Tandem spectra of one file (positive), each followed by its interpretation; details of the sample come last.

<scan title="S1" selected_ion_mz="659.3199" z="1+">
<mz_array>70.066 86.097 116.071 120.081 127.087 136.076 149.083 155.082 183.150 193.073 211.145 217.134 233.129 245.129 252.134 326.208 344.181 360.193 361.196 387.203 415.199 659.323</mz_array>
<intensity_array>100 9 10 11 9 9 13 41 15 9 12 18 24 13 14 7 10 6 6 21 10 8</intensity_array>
<ann>"C4H8N+" "C5H12N+" "C5H10NO2+" "C8H10N+" "C6H11N2O+" "C8H10NO+" "C7H9N4+" "C7H11N2O2+" "C10H19N2O+" "C8H9N4O2+" "C11H19N2O2+" "C13H17N2O+" "C13H17N2O2+" "C14H17N2O2+" "C12H18N3O3+" "C16H28N3O4+" "" "C19H26N3O4+" "C28H25+" "C20H27N4O4+" "C21H27N4O5+" "C35H43N6O7+ precursor"</ann>
</scan>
Ion C35H43N6O7+, likely [M+H]+ of C35H42N6O7; structure open. (p = 0.98). Retention time: 602 s.
Chance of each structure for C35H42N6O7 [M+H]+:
  O=C1NC(Cc2ccc(O)cc2)C(=O)N2CCCC2C(=O)NC(Cc2ccccc2)C(=O)N2CCCC2C(=O)NCC(=O)N2CCCC12 (in silico), p=0.08
  O=C1NC(Cc2ccccc2)C(=O)N2CCCC2C(=O)NC(Cc2ccc(O)cc2)C(=O)N2CCCC2C(=O)NCC(=O)N2CCCC12 (in silico), p=0.03
  none of these, p=0.89

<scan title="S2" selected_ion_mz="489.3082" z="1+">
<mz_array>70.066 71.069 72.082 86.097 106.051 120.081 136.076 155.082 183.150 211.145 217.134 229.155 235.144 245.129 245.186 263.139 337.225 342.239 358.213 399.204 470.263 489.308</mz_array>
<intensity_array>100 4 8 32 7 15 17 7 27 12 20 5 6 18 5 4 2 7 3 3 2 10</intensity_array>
<ann>"C4H8N+" "" "C4H10N+" "C5H12N+" "C3H8NO3+" "C8H10N+" "C8H10NO+" "C7H11N2O2+" "C10H19N2O+" "C11H19N2O2+" "C13H17N2O+" "C11H21N2O3+" "C13H19N2O2+" "C14H17N2O2+" "C12H25N2O3+" "" "" "C17H32N3O4+" "" "" "" "C26H41N4O5+ precursor"</ann>
</scan>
Ion C26H41N4O5+, likely [M+H]+ of C26H40N4O5; structure open. (p = 0.97). Retention time: 603 s.
Chance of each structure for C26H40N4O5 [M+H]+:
  CCC(C)C(NC(=O)C(NC(=O)C1CCCN1C(=O)C(N)Cc1ccccc1)C(C)CC)C(=O)O (in silico), p=0.08
  CCC(C)C(NC(=O)C1CCCN1C(=O)C(N)Cc1ccccc1)C(=O)NC(CC(C)C)C(=O)O (in silico), p=0.04
  CCC(C)C(NC(=O)C(CC(C)C)NC(=O)C1CCCN1C(=O)C(N)Cc1ccccc1)C(=O)O (in silico), p=0.03
  none of these, p=0.85

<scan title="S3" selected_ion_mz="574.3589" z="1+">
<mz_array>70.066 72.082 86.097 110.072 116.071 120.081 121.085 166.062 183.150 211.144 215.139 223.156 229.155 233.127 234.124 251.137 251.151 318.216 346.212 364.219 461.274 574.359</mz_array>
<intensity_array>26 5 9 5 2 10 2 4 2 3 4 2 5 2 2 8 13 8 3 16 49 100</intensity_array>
<ann>"C4H8N+" "C4H10N+" "C5H12N+" "C5H8N3+" "" "C8H10N+" "" "C7H8N3O2+" "C10H19N2O+" "C11H19N2O2+" "C10H19N2O3+" "" "C11H21N2O3+" "" "" "C11H20N2NaO3+" "C12H19N4O2+" "C16H29N3NaO2+" "C17H29N3NaO3+" "C12H31N5NaO6+" "C22H38N4NaO5+" "C28H49N5NaO6+ precursor"</ann>
</scan>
Ion C28H49N5NaO6+, likely [M+Na]+ of C28H49N5O6; structure open. (p = 0.91). Retention time: 605 s.
Chance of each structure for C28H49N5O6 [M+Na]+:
  CCC(C)C(N)C(=O)N1CCCC1C(=O)NC(C(=O)N1CCCC1C(=O)NC(C(=O)O)C(C)CC)C(C)CC (in silico), p=0.09
  CC(C)CC(N)C(=O)N1CCCC1C(=O)NC(CC(C)C)C(=O)N1CCCC1C(=O)NC(CC(C)C)C(=O)O, p=0.05
  none of these, p=0.86

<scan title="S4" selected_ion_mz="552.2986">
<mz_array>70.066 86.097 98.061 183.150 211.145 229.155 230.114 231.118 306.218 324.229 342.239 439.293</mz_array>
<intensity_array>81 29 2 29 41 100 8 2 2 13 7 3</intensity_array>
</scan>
Not annotated. Retention time: 605 s.

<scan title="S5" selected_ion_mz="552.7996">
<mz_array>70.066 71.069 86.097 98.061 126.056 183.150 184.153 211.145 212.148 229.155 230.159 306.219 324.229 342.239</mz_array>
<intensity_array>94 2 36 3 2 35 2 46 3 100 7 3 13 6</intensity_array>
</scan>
Unassigned. Retention time: 605 s.

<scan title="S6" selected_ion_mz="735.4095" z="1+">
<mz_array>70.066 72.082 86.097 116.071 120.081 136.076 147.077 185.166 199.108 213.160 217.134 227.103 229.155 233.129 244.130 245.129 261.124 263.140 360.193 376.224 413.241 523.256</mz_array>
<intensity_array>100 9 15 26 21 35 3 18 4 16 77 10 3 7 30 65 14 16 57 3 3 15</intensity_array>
<ann>"C4H8N+" "C4H10N+" "C5H12N+" "C5H10NO2+" "C8H10N+" "C8H10NO+" "" "C10H21N2O+" "" "C11H21N2O2+" "C13H17N2O+" "C10H15N2O4+" "" "C13H17N2O2+" "C10H18N3O4+" "C14H17N2O2+" "C14H17N2O3+" "C14H19N2O3+" "C19H26N3O4+" "" "" "C28H35N4O6+"</ann>
</scan>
Ion C39H55N6O8+, likely [M+H]+ of C39H54N6O8; structure open. (p = 0.96). Retention time: 610 s.
Chance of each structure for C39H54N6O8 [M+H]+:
  CC(C)CC(N)C(=O)NC(C(=O)NC(Cc1ccc(O)cc1)C(=O)N1CCCC1C(=O)NC(Cc1ccccc1)C(=O)N1CCCC1C(=O)O)C(C)C, p=0.51
  none of these, p=0.49

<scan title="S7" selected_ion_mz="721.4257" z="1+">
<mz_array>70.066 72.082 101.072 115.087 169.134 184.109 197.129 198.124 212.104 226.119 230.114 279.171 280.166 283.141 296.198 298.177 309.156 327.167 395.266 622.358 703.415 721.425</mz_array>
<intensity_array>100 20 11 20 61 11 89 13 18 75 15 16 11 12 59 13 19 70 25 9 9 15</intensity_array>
<ann>"C4H8N+" "C4H10N+" "C4H9N2O+" "C5H11N2O+" "C9H17N2O+" "C8H14N3O2+" "C10H17N2O2+" "C9H16N3O2+" "C9H14N3O3+" "C10H16N3O3+" "C9H16N3O4+" "C15H23N2O3+" "C14H22N3O3+" "C12H19N4O4+" "C15H26N3O3+" "C14H24N3O4+" "" "" "" "C29H48N7O8+ (C5H9NO lost)" "C34H55N8O8+ (H2O lost)" "C34H57N8O9+ precursor"</ann>
</scan>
Ion C34H57N8O9+, likely [M+H]+ of C34H56N8O9; structure open. Likely class: Carboxylic acids and derivatives. (p = 1.00). Retention time: 620 s.

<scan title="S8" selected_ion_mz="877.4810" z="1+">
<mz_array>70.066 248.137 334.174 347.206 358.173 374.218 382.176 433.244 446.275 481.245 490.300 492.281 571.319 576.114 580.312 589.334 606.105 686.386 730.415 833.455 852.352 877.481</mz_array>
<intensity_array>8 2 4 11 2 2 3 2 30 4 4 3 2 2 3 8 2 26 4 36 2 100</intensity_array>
<ann>"C4H8N+" "C8H18N5O4+" "" "" "" "" "" "" "" "" "" "" "" "" "" "" "" "C32H53N7NaO8+" "" "C41H62N8NaO9+ (C2H4O lost)" "" "C43H66N8NaO10+ precursor"</ann>
</scan>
Ion C43H66N8NaO10+, likely [M+Na]+ of C43H66N8O10; structure open. (p = 0.92). Retention time: 622 s.
Chance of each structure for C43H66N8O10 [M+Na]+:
  CC(C)C(NC(=O)C(NC(=O)C1CCCN1C(=O)C(N)C(C)O)C(C)C)C(=O)NC(C(=O)N1CCCC1C(=O)N1CCCC1C(=O)NC(Cc1ccccc1)C(=O)O)C(C)C, p=0.48
  none of these, p=0.52

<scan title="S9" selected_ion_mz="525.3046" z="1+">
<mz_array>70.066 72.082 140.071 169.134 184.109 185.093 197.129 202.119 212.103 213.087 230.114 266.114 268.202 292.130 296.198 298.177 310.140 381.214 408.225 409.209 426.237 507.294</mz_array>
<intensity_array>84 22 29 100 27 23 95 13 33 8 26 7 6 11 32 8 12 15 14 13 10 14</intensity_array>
<ann>"C4H8N+" "C4H10N+" "C7H10NO2+" "C9H17N2O+" "C8H14N3O2+" "C8H13N2O3+" "C10H17N2O2+" "C8H16N3O3+" "C9H14N3O3+" "C9H13N2O4+" "C9H16N3O4+" "C12H16N3O4+" "C14H26N3O2+" "C14H18N3O4+" "C15H26N3O3+" "C14H24N3O4+" "C14H20N3O5+" "C18H29N4O5+" "C19H30N5O5+" "C19H29N4O6+" "C19H32N5O6+ (C5H9NO lost)" "C24H39N6O6+ (H2O lost)"</ann>
</scan>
Ion C24H41N6O7+, likely [M+H]+ of C24H40N6O7; structure open. (p = 0.98). Retention time: 622 s.

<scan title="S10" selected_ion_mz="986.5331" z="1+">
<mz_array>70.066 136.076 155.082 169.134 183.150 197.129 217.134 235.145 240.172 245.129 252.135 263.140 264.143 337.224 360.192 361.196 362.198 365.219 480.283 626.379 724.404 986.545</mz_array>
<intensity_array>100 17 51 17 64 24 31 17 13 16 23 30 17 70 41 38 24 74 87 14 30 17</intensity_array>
<ann>"C4H8N+" "C8H10NO+" "C7H11N2O2+" "C9H17N2O+" "C10H19N2O+" "C10H17N2O2+" "C13H17N2O+" "C13H19N2O2+" "C12H22N3O2+" "C14H17N2O2+" "C12H18N3O3+" "C14H19N2O3+" "" "" "C19H26N3O4+" "" "" "" "" "" "" "C51H72N9O11+ precursor"</ann>
</scan>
Ion C51H72N9O11+, likely [M+H]+ of C51H71N9O11; structure open. (p = 0.93). Retention time: 627 s.

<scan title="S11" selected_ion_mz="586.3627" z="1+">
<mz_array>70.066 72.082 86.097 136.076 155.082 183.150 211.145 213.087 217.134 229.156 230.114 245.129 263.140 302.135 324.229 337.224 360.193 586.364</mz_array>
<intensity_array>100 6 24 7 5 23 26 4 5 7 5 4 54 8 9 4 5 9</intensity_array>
<ann>"C4H8N+" "C4H10N+" "C5H12N+" "C8H10NO+" "C7H11N2O2+" "C10H19N2O+" "C11H19N2O2+" "" "C13H17N2O+" "C11H21N2O3+" "C9H16N3O4+" "C14H17N2O2+" "C14H19N2O3+" "C12H20N3O6+" "C17H30N3O3+" "" "C19H26N3O4+" "C31H48N5O6+ precursor"</ann>
</scan>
Ion C31H48N5O6+, likely [M+H]+ of C31H47N5O6; structure open. (p = 0.97). Retention time: 641 s.
Chance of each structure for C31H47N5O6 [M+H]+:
  CC(C)CC(N)C(=O)N1CCCC1C(=O)NC(CC(C)C)C(=O)N1CCCC1C(=O)NC(Cc1ccccc1)C(=O)O, p=0.27
  CCC(C)C(NC(=O)C1CCCN1C(=O)C(N)CC(C)C)C(=O)N1CCCC1C(=O)NC(Cc1ccccc1)C(=O)O (in silico), p=0.06
  CCC(C)C(N)C(=O)N1CCCC1C(=O)NC(CC(C)C)C(=O)N1CCCC1C(=O)NC(Cc1ccccc1)C(=O)O (in silico), p=0.03
  none of these, p=0.64

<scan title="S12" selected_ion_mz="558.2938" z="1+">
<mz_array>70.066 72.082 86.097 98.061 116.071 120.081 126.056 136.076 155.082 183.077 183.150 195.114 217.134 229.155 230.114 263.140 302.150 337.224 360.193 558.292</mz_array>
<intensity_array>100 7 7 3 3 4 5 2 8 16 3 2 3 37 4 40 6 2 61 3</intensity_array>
<ann>"C4H8N+" "C4H10N+" "C5H12N+" "" "" "" "C6H8NO2+" "" "C7H11N2O2+" "C8H11N2O3+" "" "" "" "C11H21N2O3+" "" "C14H19N2O3+" "C16H20N3O3+" "" "C19H26N3O4+" "C28H40N5O7+ precursor"</ann>
</scan>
Ion C28H40N5O7+, likely [M+H]+ of C28H39N5O7; structure open. (p = 0.98). Retention time: 650 s.

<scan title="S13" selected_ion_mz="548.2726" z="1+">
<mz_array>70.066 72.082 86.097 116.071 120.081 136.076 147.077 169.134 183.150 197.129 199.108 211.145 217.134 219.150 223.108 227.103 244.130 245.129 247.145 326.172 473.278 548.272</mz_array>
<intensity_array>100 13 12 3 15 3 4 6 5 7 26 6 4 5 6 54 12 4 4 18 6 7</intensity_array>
<ann>"C4H8N+" "C4H10N+" "C5H12N+" "" "C8H10N+" "" "" "C9H17N2O+" "C10H19N2O+" "C10H17N2O2+" "C9H15N2O3+" "C11H19N2O2+" "C13H17N2O+" "C13H19N2O+" "C11H15N2O3+" "C10H15N2O4+" "C10H18N3O4+" "C14H17N2O2+" "" "C15H24N3O5+" "C25H37N4O5+ (CHNO3 lost)" "C26H38N5O8+ precursor"</ann>
</scan>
Ion C26H38N5O8+, likely [M+H]+ of C26H37N5O8; structure open. (p = 0.99). Retention time: 655 s.
Chance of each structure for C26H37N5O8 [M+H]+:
  CC(C)C(NC(=O)C(CCC(=O)O)NC(=O)C1CCCN1)C(=O)NC(Cc1ccccc1)C(=O)NCC(=O)O (in silico), p=0.15
  none of these, p=0.85

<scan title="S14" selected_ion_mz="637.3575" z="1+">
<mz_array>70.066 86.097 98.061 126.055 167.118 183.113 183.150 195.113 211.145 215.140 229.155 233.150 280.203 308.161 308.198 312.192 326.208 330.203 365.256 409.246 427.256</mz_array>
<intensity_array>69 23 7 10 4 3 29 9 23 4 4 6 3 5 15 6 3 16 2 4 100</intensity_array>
<ann>"C4H8N+" "C5H12N+" "C5H8NO+" "C6H8NO2+" "" "" "C10H19N2O+" "C10H15N2O2+" "C11H19N2O2+" "C10H19N2O3+" "" "C10H21N2O4+" "" "C15H22N3O4+" "C16H26N3O3+" "C15H26N3O4+" "" "C15H28N3O5+" "" "" "C20H35N4O6+"</ann>
</scan>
Ion C30H49N6O9+, likely [M+H]+ of C30H48N6O9; structure open. Likely class: Polypeptides. (p = 0.95). Retention time: 656 s.
Chance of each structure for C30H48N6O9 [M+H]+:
  CCC(C)C(NC(=O)C1CCCN1C(=O)C1CCCN1C(=O)C(NC(=O)C1CCC(=O)N1)C(C)C)C(=O)NC(C(=O)O)C(C)O (in silico), p=0.07
  CC(C)CC(NC(=O)C1CCCN1C(=O)C1CCCN1C(=O)C(NC(=O)C1CCC(=O)N1)C(C)C)C(=O)NC(C(=O)O)C(C)O (in silico), p=0.07
  none of these, p=0.86

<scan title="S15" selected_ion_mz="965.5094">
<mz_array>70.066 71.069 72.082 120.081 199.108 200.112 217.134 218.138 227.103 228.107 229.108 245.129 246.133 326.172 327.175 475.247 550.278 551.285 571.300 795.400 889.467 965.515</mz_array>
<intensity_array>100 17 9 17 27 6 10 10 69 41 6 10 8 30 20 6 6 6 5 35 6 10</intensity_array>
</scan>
No annotation. Retention time: 658 s.

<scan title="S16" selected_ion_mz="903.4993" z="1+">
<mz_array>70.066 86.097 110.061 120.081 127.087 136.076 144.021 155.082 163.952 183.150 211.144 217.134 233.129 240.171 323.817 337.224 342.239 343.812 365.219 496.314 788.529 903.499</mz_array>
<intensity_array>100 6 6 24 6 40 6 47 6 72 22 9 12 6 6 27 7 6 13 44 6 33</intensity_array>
<ann>"C4H8N+" "C5H12N+" "C6H8NO+" "C8H10N+" "C6H11N2O+" "C8H10NO+" "" "C7H11N2O2+" "" "C10H19N2O+" "C11H19N2O2+" "C13H17N2O+" "C13H17N2O2+" "C12H22N3O2+" "" "" "C17H32N3O4+" "" "" "" "" "C47H67N8O10+ precursor"</ann>
</scan>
Ion C47H67N8O10+, likely [M+H]+ of C47H66N8O10; structure open. (p = 0.95). Retention time: 661 s.
Chance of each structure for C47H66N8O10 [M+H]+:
  CCC(C)C(NC(=O)C1CCCN1C(=O)CNC(=O)C1CCCN1C(=O)C(Cc1ccccc1)NC(=O)C1CCCN1C(=O)C(N)Cc1ccc(O)cc1)C(=O)NC(CC(C)C)C(=O)O (in silico), p=0.09
  CC(C)CC(NC(=O)C(CC(C)C)NC(=O)C1CCCN1C(=O)CNC(=O)C1CCCN1C(=O)C(Cc1ccccc1)NC(=O)C1CCCN1C(=O)C(N)Cc1ccc(O)cc1)C(=O)O (in silico), p=0.04
  none of these, p=0.87

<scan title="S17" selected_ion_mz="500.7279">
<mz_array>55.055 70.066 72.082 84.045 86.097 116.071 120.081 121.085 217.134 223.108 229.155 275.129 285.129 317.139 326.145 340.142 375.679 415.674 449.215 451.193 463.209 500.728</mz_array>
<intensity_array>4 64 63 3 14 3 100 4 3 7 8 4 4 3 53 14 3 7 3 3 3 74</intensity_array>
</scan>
Unknown. Retention time: 661 s.

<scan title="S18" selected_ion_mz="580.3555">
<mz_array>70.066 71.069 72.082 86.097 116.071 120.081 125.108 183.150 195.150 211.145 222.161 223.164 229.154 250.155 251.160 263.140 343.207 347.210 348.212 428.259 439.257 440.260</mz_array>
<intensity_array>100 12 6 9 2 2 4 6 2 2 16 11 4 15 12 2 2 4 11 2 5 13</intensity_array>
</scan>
Not annotated. Retention time: 663 s.

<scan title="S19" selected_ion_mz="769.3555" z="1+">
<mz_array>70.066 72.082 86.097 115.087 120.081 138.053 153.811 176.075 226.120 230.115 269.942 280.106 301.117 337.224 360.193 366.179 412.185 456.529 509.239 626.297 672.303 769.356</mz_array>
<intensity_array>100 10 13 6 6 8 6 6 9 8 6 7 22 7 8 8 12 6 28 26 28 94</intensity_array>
<ann>"C4H8N+" "C4H10N+" "C5H12N+" "C5H11N2O+" "C8H10N+" "C5H9NNaO2+" "" "" "C10H16N3O3+" "C9H16N3O4+" "" "C14H15N3NaO2+" "C14H18N2NaO4+" "C17H29N4O3+" "C19H26N3O4+" "C16H24N5O5+" "" "" "C25H34N4NaO6+" "C33H41N5NaO6+" "C34H43N5NaO8+ (C5H7NO lost)" "C39H50N6NaO9+ precursor"</ann>
</scan>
Ion C39H50N6NaO9+, likely [M+Na]+ of C39H50N6O9; structure open. (p = 0.95). Retention time: 668 s.

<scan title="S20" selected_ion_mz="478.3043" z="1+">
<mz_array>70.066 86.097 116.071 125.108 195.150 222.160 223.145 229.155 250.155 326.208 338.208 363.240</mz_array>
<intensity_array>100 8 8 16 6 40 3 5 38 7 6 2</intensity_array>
<ann>"C4H8N+" "C5H12N+" "C5H10NO2+" "C7H13N2+" "C11H19N2O+" "C12H20N3O+" "" "C11H21N2O3+" "C13H20N3O2+" "C16H28N3O4+" "C17H28N3O4+" ""</ann>
</scan>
Ion C24H40N5O5+, likely [M+H]+ of C24H39N5O5; structure open. (p = 0.90). Retention time: 672 s.

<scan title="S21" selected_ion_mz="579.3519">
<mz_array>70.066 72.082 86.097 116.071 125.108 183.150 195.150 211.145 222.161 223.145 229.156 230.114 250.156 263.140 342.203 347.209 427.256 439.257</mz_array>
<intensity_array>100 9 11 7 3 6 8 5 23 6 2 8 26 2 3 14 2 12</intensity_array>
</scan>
No confident match or formula. Retention time: 675 s.

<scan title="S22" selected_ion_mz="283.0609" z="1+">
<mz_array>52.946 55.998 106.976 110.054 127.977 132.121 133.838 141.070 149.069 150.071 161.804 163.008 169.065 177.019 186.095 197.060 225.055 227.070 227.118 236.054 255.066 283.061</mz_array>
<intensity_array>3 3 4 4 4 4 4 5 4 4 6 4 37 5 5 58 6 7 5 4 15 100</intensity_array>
<ann>"" "" "" "" "" "" "" "" "" "" "" "" "C12H9O+" "C9H5O4+" "" "C13H9O2+ (C3H2O3 lost)" "C14H9O3+ (C2H2O2 lost)" "" "" "" "C15H11O4+ (CO lost)" "C16H11O5+ precursor"</ann>
</scan>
The ion is C16H11O5+. (p = 1.00). Retention time: 687 s.

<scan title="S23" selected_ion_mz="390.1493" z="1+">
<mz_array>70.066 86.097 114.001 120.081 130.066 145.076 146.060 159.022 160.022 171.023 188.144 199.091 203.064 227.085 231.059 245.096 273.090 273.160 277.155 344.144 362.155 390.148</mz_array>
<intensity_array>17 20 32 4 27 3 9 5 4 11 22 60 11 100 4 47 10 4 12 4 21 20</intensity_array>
<ann>"C4H8N+" "C5H12N+" "C4H4NOS+" "" "C9H8N+" "" "C9H8NO+" "C5H7N2O2S+" "C9H6NS+" "" "C13H18N+" "C9H15N2OS+" "C11H11N2S+" "" "C12H11N2OS+" "" "" "C16H21N2O2+" "C15H21N2O3+" "C18H22N3O2S+ (CH2O2 lost)" "C18H24N3O3S+ (CO lost)" "C19H24N3O4S+ precursor"</ann>
</scan>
The ion is C19H24N3O4S+. (p = 0.97). Retention time: 689 s.

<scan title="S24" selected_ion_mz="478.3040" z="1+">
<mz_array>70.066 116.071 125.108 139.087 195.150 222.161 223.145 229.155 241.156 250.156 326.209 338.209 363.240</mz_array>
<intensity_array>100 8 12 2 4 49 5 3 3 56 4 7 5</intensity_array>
<ann>"C4H8N+" "C5H10NO2+" "C7H13N2+" "" "" "C12H20N3O+" "C12H19N2O2+" "" "" "C13H20N3O2+" "" "C17H28N3O4+" "C19H31N4O3+"</ann>
</scan>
Ion C24H40N5O5+, likely [M+H]+ of C24H39N5O5; structure open. (p = 0.90). Retention time: 693 s.

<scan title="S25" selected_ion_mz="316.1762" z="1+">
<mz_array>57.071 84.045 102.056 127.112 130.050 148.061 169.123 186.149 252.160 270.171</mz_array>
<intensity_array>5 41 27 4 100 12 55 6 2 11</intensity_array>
<ann>"C4H9+" "C4H6NO+" "C4H8NO2+" "C8H15O+" "C5H8NO3+" "C5H10NO4+" "C10H17O2+" "C10H20NO2+" "" "C14H24NO4+ (CH2O2 lost)"</ann>
</scan>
Ion C15H26NO6+, likely [M+H]+ of C15H25NO6; structure open. Likely class: Carboxylic acids and derivatives. (p = 0.99). Retention time: 696 s.
Chance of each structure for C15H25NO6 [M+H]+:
  CCCCCCCC(=O)CC(=O)NC(CCC(=O)O)C(=O)O (in silico), p=0.15
  CCCCCCCC(=O)CC(=O)C(=O)NC(CCO)C(=O)O (in silico), p=0.04
  none of these, p=0.81

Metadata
Organism or sample type: Pseudomonas vranovensis
Mass spectrometer: Q Exactive
Preparation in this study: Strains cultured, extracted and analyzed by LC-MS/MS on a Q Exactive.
This injection: strain: T-26
Data set: Tiny Earth JGI strains Batch 1
Tags: Tiny Earth, JGI, Antibiotic Discovery
